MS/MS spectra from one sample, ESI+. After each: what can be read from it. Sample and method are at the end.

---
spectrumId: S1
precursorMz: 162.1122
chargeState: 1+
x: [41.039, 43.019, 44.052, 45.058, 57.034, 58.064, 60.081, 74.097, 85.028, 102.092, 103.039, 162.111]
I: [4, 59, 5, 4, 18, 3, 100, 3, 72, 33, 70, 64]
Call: Composition C7H16NO3+; not identified further. Class: Organonitrogen compounds. Estimated probability 1.00. RT = 1529 s.
Annotated peaks: 43.019 = C2H3O+; 57.034 = C3H5O+; 60.081 = C3H10N+; 85.028 = C4H5O2+ (C3H11NO lost); 102.092 = C5H12NO+ (C2H4O2 lost); 103.039 = C4H7O3+ (C3H9N lost); 162.111 = C7H16NO3+ (precursor)

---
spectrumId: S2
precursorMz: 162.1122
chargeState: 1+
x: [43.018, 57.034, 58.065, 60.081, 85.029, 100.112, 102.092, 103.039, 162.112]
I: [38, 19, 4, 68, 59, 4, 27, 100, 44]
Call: Composition C7H16NO3+; not identified further. Class: Organonitrogen compounds. Estimated probability 1.00. RT = 1531 s.
Annotated peaks: 43.018 = C2H3O+; 57.034 = C3H5O+; 60.081 = C3H10N+; 85.029 = C4H5O2+ (C3H11NO lost); 102.092 = C5H12NO+ (C2H4O2 lost); 103.039 = C4H7O3+ (C3H9N lost); 162.112 = C7H16NO3+ (precursor)

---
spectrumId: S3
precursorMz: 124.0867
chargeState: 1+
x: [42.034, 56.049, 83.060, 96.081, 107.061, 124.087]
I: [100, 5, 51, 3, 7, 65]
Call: Composition C6H10N3+; not identified further. Estimated probability 0.98. RT = 1544 s.
Annotated peaks: 42.034 = C2H4N+ (C4H6N2 lost); 56.049 = C3H6N+ (C3H4N2 lost); 83.060 = C4H7N2+ (C2H3N lost); 107.061 = C6H7N2+ (NH3 lost); 124.087 = C6H10N3+ (precursor)

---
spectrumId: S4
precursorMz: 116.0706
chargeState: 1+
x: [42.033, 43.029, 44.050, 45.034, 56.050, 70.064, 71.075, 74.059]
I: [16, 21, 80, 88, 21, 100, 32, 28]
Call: Composition C5H10NO2+; not identified further. Estimated probability 1.00. RT = 1545 s.
Annotated peaks: 42.033 = C2H4N+ (C3H6O2 lost); 44.050 = C2H6N+ (C3H4O2 lost); 45.034 = C2H5O+ (C3H5NO lost); 56.050 = C3H6N+ (C2H4O2 lost); 70.064 = C4H8N+ (CH2O2 lost); 74.059 = C3H8NO+ (C2H2O lost)

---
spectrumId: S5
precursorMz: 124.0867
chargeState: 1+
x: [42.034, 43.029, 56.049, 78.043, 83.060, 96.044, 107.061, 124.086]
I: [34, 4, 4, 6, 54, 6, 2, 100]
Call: Composition C6H10N3+; not identified further. Estimated probability 1.00. RT = 1546 s.
Annotated peaks: 42.034 = C2H4N+ (C4H6N2 lost); 56.049 = C3H6N+ (C3H4N2 lost); 83.060 = C4H7N2+ (C2H3N lost); 124.086 = C6H10N3+ (precursor)

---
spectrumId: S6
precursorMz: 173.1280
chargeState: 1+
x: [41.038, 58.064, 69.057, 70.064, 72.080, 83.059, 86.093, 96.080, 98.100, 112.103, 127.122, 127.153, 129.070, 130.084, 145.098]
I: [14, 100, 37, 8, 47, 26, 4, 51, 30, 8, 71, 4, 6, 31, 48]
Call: Composition C8H17N2O2+; not identified further. Class: Carboxylic acids and derivatives. Estimated probability 0.99. RT = 1547 s.
Annotated peaks: 41.038 = C3H5+; 58.064 = C3H8N+; 70.064 = C4H8N+; 72.080 = C4H10N+; 96.080 = C6H10N+ (C2H7NO2 lost); 145.098 = C6H13N2O2+ (C2H4 lost)

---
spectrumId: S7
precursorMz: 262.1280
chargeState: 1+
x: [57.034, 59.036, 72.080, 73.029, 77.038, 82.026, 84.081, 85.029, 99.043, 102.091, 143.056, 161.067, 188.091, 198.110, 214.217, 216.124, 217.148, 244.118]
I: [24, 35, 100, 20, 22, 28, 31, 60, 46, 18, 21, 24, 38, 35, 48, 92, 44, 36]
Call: Composition C11H20NO6+; not identified further. Class: Carboxylic acids and derivatives. Estimated probability 0.99. RT = 1551 s.
Possible structures for C11H21NO7 [M+H-H2O]+ (probability): 0.05 N-(1-Deoxy-1-fructosyl)valine, CC(C)C(NCC1(O)OC(CO)C(O)C1O)C(=O)O; 0.04 CC(C)C(NCC(=O)C(O)C(O)C(O)CO)C(=O)O; 0.04 N-(1-deoxy-fructopyranos-1-yl)-valine betaine, CC(C)C(NCC1(O)OCC(O)C(O)C1O)C(=O)O; 0.87 none of these
Annotated peaks: 57.034 = C3H5O+; 72.080 = C4H10N+; 73.029 = C3H5O2+; 77.038 = C6H5+; 84.081 = C5H10N+; 85.029 = C4H5O2+; 99.043 = C5H7O2+; 102.091 = C5H12NO+; 188.091 = C8H14NO4+ (C3H6O2 lost); 216.124 = C10H18NO4+ (CH2O2 lost); 244.118 = C11H18NO5+ (H2O lost)

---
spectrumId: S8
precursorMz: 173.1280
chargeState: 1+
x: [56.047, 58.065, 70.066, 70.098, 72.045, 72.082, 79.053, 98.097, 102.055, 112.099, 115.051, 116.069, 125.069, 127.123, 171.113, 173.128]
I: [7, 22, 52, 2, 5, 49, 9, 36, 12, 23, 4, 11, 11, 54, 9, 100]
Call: C8H17N2O2+; most likely C8H16N2O2 as [M+H]+. No structure assigned. Class: Carboxylic acids and derivatives. Estimated probability 0.95. RT = 1560 s.
Annotated peaks: 58.065 = C3H8N+; 70.066 = C4H8N+; 72.045 = C3H6NO+; 72.082 = C4H10N+; 98.097 = C6H12N+ (C2H5NO2 lost); 102.055 = C4H8NO2+ (C4H9N lost); 115.051 = C4H7N2O2+ (C4H10 lost); 127.123 = C7H15N2+ (CH2O2 lost); 173.128 = C8H17N2O2+ (precursor)

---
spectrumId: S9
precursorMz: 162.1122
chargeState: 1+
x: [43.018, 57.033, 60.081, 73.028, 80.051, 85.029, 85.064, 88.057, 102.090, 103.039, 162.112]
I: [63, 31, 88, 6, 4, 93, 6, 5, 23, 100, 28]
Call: Composition C7H16NO3+; not identified further. Class: Organonitrogen compounds. Estimated probability 1.00. RT = 1562 s.
Annotated peaks: 43.018 = C2H3O+; 57.033 = C3H5O+; 60.081 = C3H10N+; 73.028 = C3H5O2+ (C4H11NO lost); 85.029 = C4H5O2+ (C3H11NO lost); 85.064 = C5H9O+ (C2H7NO2 lost); 103.039 = C4H7O3+ (C3H9N lost); 162.112 = C7H16NO3+ (precursor)

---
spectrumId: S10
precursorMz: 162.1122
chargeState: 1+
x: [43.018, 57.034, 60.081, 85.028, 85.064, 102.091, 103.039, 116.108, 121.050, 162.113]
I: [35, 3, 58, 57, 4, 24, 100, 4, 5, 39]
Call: Composition C7H16NO3+; not identified further. Class: Organonitrogen compounds. Estimated probability 1.00. RT = 1564 s.
Annotated peaks: 43.018 = C2H3O+; 60.081 = C3H10N+; 85.028 = C4H5O2+ (C3H11NO lost); 85.064 = C5H9O+ (C2H7NO2 lost); 102.091 = C5H12NO+ (C2H4O2 lost); 103.039 = C4H7O3+ (C3H9N lost); 162.113 = C7H16NO3+ (precursor)

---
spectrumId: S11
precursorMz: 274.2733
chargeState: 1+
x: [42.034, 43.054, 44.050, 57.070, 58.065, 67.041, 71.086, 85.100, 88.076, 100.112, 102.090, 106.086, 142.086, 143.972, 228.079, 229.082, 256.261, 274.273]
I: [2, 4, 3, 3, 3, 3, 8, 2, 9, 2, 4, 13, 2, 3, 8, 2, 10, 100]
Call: Composition C16H36NO2+; not identified further. Estimated probability 1.00. RT = 1566 s.
Possible structures (probability): 0.46 Lauryldiethanolamine, CCCCCCCCCCCCN(CCO)CCO as [M+H]+; 0.20 Palmitic acid, CCCCCCCCCCCCCCCC(=O)O as [M+NH4]+; 0.34 none of these
Annotated peaks: 42.034 = C2H4N+; 43.054 = C3H7+; 44.050 = C2H6N+; 57.070 = C4H9+; 58.065 = C3H8N+; 71.086 = C5H11+; 85.100 = C6H13+; 88.076 = C4H10NO+; 100.112 = C6H14N+; 106.086 = C4H12NO2+; 274.273 = C16H36NO2+ (precursor)

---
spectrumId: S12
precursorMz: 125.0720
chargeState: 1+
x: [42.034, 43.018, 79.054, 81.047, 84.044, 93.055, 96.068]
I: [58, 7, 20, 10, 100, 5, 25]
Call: Composition C6H9N2O+; not identified further. Estimated probability 0.90. RT = 1569 s.
Annotated peaks: 42.034 = C2H4N+ (C4H5NO lost); 43.018 = C2H3O+ (C4H6N2 lost); 84.044 = C4H6NO+ (C2H3N lost)

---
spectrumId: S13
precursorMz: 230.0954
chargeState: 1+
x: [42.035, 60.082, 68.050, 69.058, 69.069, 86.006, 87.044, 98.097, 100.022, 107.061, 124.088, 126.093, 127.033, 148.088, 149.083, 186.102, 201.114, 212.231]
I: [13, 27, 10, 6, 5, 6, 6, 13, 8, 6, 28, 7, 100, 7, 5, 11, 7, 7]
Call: Composition C9H16N3O2S+; not identified further. Class: Carboxylic acids and derivatives. Estimated probability 1.00. RT = 1576 s.
Annotated peaks: 42.035 = C2H4N+; 60.082 = C3H10N+; 68.050 = C4H6N+; 69.069 = C5H9+; 86.006 = C3H4NS+; 87.044 = C4H7O2+; 98.097 = C6H12N+; 100.022 = C4H6NS+; 107.061 = C6H7N2+; 124.088 = C6H10N3+; 127.033 = C5H7N2S+; 148.088 = C8H10N3+ (CH6O2S lost)

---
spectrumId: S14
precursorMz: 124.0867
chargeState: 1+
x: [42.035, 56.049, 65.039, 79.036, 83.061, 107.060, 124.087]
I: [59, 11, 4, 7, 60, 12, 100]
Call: Composition C6H10N3+; not identified further. Possibly formed in the source. Estimated probability 1.00. RT = 1577 s.
Annotated peaks: 42.035 = C2H4N+ (C4H6N2 lost); 56.049 = C3H6N+ (C3H4N2 lost); 65.039 = C5H5+ (CH5N3 lost); 83.061 = C4H7N2+ (C2H3N lost); 107.060 = C6H7N2+ (NH3 lost); 124.087 = C6H10N3+ (precursor)

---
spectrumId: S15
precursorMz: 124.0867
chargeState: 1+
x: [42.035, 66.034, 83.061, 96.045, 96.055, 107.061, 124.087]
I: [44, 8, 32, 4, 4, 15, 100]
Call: Composition C6H10N3+; not identified further. Possibly formed in the source. Estimated probability 1.00. RT = 1579 s.
Annotated peaks: 42.035 = C2H4N+ (C4H6N2 lost); 66.034 = C4H4N+ (C2H6N2 lost); 83.061 = C4H7N2+ (C2H3N lost); 96.055 = C4H6N3+ (C2H4 lost); 107.061 = C6H7N2+ (NH3 lost); 124.087 = C6H10N3+ (precursor)

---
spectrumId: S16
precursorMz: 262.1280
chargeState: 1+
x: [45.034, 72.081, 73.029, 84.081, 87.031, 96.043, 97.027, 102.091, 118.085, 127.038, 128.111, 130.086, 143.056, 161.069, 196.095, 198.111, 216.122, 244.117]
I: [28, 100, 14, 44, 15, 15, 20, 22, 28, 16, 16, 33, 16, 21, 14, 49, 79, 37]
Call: Composition C11H20NO6+; not identified further. Class: Carboxylic acids and derivatives. Estimated probability 1.00. RT = 1583 s.
Possible structures for C11H21NO7 [M+H-H2O]+ (probability): 0.15 N-(1-Deoxy-1-fructosyl)valine, CC(C)C(NCC1(O)OC(CO)C(O)C1O)C(=O)O; 0.10 CC(C)C(NCC(=O)C(O)C(O)C(O)CO)C(=O)O; 0.04 N-(1-deoxy-fructopyranos-1-yl)-valine betaine, CC(C)C(NCC1(O)OCC(O)C(O)C1O)C(=O)O; 0.71 none of these
Annotated peaks: 45.034 = C2H5O+; 72.081 = C4H10N+; 73.029 = C3H5O2+; 84.081 = C5H10N+; 102.091 = C5H12NO+; 127.038 = C6H7O3+; 130.086 = C6H12NO2+; 196.095 = C10H14NO3+ (CH6O3 lost); 198.111 = C10H16NO3+ (CH2O2 + H2O lost); 216.122 = C10H18NO4+ (CH2O2 lost); 244.117 = C11H18NO5+ (H2O lost)

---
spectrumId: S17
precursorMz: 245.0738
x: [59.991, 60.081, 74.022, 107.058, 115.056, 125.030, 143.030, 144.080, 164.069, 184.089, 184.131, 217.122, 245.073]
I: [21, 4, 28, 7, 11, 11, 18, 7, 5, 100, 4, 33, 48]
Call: No annotation. RT = 1584 s

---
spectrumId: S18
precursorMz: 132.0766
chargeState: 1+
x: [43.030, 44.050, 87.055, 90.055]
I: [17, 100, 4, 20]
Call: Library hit: Creatine; C4H9N3O2; [M+H]+; CN(CC(=O)O)C(=N)N. Compound class: Organic acids and derivatives > Carboxylic acids and derivatives. RT = 1589 s.
Annotated peaks: 44.050 = C2H6N+ (C2H4N2O2 lost); 87.055 = C3H7N2O+ (CH3NO lost); 90.055 = C3H8NO2+ (CH2N2 lost)

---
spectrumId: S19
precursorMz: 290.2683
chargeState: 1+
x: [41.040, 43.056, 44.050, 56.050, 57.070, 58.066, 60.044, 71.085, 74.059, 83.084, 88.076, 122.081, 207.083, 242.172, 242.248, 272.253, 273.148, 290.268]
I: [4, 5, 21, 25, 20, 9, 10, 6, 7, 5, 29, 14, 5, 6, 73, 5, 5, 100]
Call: Composition C16H36NO3+; not identified further. Class: Organonitrogen compounds. Estimated probability 0.99. RT = 1594 s.
Possible structures for C16H35NO3 [M+H]+ (probability): 0.52 N,N-bis(2-hydroxyethyl)dodecan-1-amine oxide, CCCCCCCCCCCC[N+]([O-])(CCO)CCO; 0.48 none of these
Annotated peaks: 44.050 = C2H6N+; 56.050 = C3H6N+; 57.070 = C4H9+; 58.066 = C3H8N+; 60.044 = C2H6NO+; 71.085 = C5H11+; 74.059 = C3H8NO+; 88.076 = C4H10NO+; 122.081 = C4H12NO3+; 242.248 = C15H32NO+ (CH4O2 lost); 290.268 = C16H36NO3+ (precursor)

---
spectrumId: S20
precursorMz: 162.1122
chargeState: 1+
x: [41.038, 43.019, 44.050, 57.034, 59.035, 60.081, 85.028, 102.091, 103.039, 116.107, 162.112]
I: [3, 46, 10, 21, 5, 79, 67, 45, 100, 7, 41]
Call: Composition C7H16NO3+; not identified further. Class: Organonitrogen compounds. Estimated probability 1.00. RT = 1595 s.
Annotated peaks: 43.019 = C2H3O+; 44.050 = C2H6N+; 57.034 = C3H5O+; 60.081 = C3H10N+; 85.028 = C4H5O2+ (C3H11NO lost); 102.091 = C5H12NO+ (C2H4O2 lost); 103.039 = C4H7O3+ (C3H9N lost); 116.107 = C6H14NO+ (CH2O2 lost); 162.112 = C7H16NO3+ (precursor)

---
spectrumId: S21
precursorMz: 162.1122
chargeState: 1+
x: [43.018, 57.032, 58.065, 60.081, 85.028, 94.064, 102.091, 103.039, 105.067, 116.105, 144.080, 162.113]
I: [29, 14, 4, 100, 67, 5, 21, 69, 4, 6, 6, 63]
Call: Composition C7H16NO3+; not identified further. Class: Organonitrogen compounds. Estimated probability 1.00. RT = 1598 s.
Annotated peaks: 43.018 = C2H3O+; 57.032 = C3H5O+; 60.081 = C3H10N+; 85.028 = C4H5O2+ (C3H11NO lost); 94.064 = C6H8N+ (CH8O3 lost); 102.091 = C5H12NO+ (C2H4O2 lost); 103.039 = C4H7O3+ (C3H9N lost); 162.113 = C7H16NO3+ (precursor)

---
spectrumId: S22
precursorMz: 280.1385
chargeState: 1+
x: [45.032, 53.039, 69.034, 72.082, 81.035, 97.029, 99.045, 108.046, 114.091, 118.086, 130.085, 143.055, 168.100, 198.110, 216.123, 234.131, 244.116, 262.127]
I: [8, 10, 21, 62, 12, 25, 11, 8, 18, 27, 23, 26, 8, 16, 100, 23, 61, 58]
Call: C11H22NO7+; most likely C11H21NO7 as [M+H]+. No structure assigned. Class: Carboxylic acids and derivatives. Estimated probability 0.94. RT = 1599 s.
Possible structures for C11H21NO7 [M+H]+ (probability): 0.22 CC(C)C(NCC(=O)C(O)C(O)C(O)CO)C(=O)O; 0.20 N-(1-Deoxy-1-fructosyl)valine, CC(C)C(NCC1(O)OC(CO)C(O)C1O)C(=O)O; 0.19 N-(1-deoxy-fructopyranos-1-yl)-valine betaine, CC(C)C(NCC1(O)OCC(O)C(O)C1O)C(=O)O; 0.08 CC(C)C(NC(C=O)C(O)C(O)C(O)CO)C(=O)O; 0.31 none of these
Annotated peaks: 45.032 = C2H5O+; 53.039 = C4H5+; 69.034 = C4H5O+; 72.082 = C4H10N+; 81.035 = C5H5O+; 97.029 = C5H5O2+; 99.045 = C5H7O2+; 114.091 = C6H12NO+; 118.086 = C5H12NO2+; 130.085 = C6H12NO2+; 216.123 = C10H18NO4+ (CH2O2 + H2O lost); 244.116 = C11H18NO5+ (2 H2O lost); 262.127 = C11H20NO6+ (H2O lost)

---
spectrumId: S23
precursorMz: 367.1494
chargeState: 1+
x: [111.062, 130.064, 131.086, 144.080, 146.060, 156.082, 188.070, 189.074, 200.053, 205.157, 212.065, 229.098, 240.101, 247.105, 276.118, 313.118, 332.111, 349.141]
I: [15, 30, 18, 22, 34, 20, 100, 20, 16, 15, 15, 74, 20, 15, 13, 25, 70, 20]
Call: C17H23N2O7+; most likely C17H22N2O7 as [M+H]+. No structure assigned. Estimated probability 0.99. RT = 1602 s.
Possible structures for C17H22N2O7 [M+H]+ (probability): 0.22 1-beta-D-Glucopyranosyl-L-tryptophan, NC(Cc1cn(C2OC(CO)C(O)C(O)C2O)c2ccccc12)C(=O)O; 0.78 none of these
Annotated peaks: 130.064 = C9H8N+; 131.086 = C10H11+; 144.080 = C10H10N+; 146.060 = C9H8NO+; 156.082 = C11H10N+; 188.070 = C11H10NO2+; 205.157 = C14H21O+; 229.098 = C13H13N2O2+; 240.101 = C15H14NO2+; 313.118 = C17H17N2O4+ (3 H2O lost); 332.111 = C17H18NO6+ (H2O + NH3 lost); 349.141 = C17H21N2O6+ (H2O lost)

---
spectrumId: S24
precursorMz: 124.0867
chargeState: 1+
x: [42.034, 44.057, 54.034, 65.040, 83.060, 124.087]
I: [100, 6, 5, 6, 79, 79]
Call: Composition C6H10N3+; not identified further. Estimated probability 1.00. RT = 1610 s.
Annotated peaks: 42.034 = C2H4N+ (C4H6N2 lost); 54.034 = C3H4N+ (C3H6N2 lost); 83.060 = C4H7N2+ (C2H3N lost); 124.087 = C6H10N3+ (precursor)

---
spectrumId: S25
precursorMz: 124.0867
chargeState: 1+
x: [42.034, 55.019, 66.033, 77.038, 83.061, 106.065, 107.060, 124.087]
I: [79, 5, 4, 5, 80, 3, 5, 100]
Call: Composition C6H10N3+; not identified further. Estimated probability 1.00. RT = 1612 s.
Annotated peaks: 42.034 = C2H4N+ (C4H6N2 lost); 66.033 = C4H4N+ (C2H6N2 lost); 83.061 = C4H7N2+ (C2H3N lost); 107.060 = C6H7N2+ (NH3 lost); 124.087 = C6H10N3+ (precursor)

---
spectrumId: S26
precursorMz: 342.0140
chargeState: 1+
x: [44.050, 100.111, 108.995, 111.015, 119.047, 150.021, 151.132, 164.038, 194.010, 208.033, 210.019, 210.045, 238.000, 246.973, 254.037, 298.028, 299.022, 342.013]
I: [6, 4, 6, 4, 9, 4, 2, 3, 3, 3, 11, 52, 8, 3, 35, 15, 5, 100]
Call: Not annotated. RT = 1615 s

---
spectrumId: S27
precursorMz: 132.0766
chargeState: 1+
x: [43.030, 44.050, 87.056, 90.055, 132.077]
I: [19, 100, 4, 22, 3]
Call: Creatine, CN(CC(=O)O)C(=N)N; C4H9N3O2, [M+H]+. No standard was run. Class: Carboxylic acids and derivatives. Estimated probability 0.91. RT = 1622 s.
Possible structures for C4H9N3O2 [M+H]+ (probability): 0.91 Creatine, CN(CC(=O)O)C(=N)N; 0.09 none of these
Annotated peaks: 44.050 = C2H6N+ (C2H4N2O2 lost); 90.055 = C3H8NO2+ (CH2N2 lost); 132.077 = C4H10N3O2+ (precursor)

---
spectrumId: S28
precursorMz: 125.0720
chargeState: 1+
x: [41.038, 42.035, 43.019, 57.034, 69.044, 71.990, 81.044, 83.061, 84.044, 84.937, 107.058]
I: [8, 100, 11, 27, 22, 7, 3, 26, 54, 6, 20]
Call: Composition C6H9N2O+; not identified further. Estimated probability 0.92. RT = 1628 s.
Annotated peaks: 41.038 = C3H5+ (C3H4N2O lost); 42.035 = C2H4N+ (C4H5NO lost); 57.034 = C3H5O+ (C3H4N2 lost); 69.044 = C3H5N2+ (C3H4O lost); 83.061 = C4H7N2+ (C2H2O lost); 84.044 = C4H6NO+ (C2H3N lost)

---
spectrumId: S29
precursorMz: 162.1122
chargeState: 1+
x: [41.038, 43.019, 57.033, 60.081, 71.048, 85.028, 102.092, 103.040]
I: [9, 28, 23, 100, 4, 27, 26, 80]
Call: Composition C7H16NO3+; not identified further. Class: Organonitrogen compounds. Estimated probability 1.00. RT = 1632 s.
Annotated peaks: 41.038 = C3H5+; 43.019 = C2H3O+; 57.033 = C3H5O+; 60.081 = C3H10N+; 71.048 = C4H7O+ (C3H9NO2 lost); 85.028 = C4H5O2+ (C3H11NO lost); 102.092 = C5H12NO+ (C2H4O2 lost); 103.040 = C4H7O3+ (C3H9N lost)

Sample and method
Sample origin: Homo sapiens
MS platform: 6545 Q-TOF LC/MS
Sample: dose: 20 uL injection
Data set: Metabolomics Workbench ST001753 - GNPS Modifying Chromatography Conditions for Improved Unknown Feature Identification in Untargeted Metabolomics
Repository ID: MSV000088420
